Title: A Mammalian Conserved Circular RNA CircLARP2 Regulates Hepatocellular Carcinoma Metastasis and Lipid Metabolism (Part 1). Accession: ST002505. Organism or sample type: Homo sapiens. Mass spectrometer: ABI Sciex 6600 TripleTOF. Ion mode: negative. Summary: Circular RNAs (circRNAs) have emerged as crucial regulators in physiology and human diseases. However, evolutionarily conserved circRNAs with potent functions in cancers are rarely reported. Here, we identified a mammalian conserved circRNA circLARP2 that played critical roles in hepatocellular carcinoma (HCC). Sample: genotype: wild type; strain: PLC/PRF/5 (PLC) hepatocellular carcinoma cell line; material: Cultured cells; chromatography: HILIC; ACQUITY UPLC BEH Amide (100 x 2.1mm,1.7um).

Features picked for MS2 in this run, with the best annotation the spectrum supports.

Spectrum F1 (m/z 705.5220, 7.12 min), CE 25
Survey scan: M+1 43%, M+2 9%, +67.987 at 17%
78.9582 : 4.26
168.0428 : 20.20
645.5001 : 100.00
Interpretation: sphingomyelin; SM 31:1;O2; C36H73N2O6P; [M+HCOO]-.
Fragment ions: m/z 168.0428 C4H11NO4P- | m/z 645.5001 C35H70N2O6P- (loss of C2H4O2)

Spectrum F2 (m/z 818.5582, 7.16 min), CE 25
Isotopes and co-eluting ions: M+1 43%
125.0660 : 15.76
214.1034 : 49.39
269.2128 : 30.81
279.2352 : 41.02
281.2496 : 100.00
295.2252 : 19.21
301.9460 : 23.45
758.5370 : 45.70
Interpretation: [M+HCOO]- of PC 34:2;O, C42H80NO9P. Estimated probability 0.93.
Fragment ions: m/z 269.2128 C16H29O3- | m/z 281.2496 C18H33O2- | m/z 758.5370 C41H77NO9P- (loss of C2H4O2)

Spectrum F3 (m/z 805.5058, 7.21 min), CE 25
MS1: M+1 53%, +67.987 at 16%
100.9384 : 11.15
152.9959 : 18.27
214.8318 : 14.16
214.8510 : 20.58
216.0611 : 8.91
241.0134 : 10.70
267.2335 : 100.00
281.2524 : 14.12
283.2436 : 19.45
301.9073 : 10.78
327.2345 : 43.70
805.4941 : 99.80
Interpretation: Level 3: PG 17:1_22:6 | C45H75O10P | [M-H]-. Double-bond positions are not determined.
Fragment ions: m/z 152.9959 C3H6O5P- | m/z 241.0134 C6H10O8P- | m/z 267.2335 C17H31O2- | m/z 283.2436 C21H31- | m/z 327.2345 C22H31O2-

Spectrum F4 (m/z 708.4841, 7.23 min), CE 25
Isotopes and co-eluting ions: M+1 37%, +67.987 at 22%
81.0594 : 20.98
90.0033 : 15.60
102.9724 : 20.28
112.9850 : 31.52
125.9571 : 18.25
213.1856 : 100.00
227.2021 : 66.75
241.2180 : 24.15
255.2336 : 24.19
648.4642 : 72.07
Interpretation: Level 3: PC 13:0_14:0 | C35H70NO8P | [M+HCOO]-.
Fragment ions: m/z 227.2021 C14H27O2- | m/z 241.2180 C15H29O2- | m/z 255.2336 C16H31O2- | m/z 648.4642 C34H67NO8P- (loss of C2H4O2)

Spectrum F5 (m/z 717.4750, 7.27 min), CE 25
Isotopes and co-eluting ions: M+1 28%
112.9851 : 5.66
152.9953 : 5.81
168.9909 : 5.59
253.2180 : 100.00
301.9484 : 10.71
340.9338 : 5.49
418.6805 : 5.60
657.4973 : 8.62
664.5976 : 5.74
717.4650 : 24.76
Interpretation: Level 3: PG 16:1_16:1 | C38H71O10P | [M-H]-. Chain lengths come from the fragments; sn-positions and double-bond positions are open.
Fragment ions: m/z 152.9953 C3H6O5P- | m/z 168.9909 C3H6O6P- | m/z 253.2180 C16H29O2- | m/z 717.4650 precursor
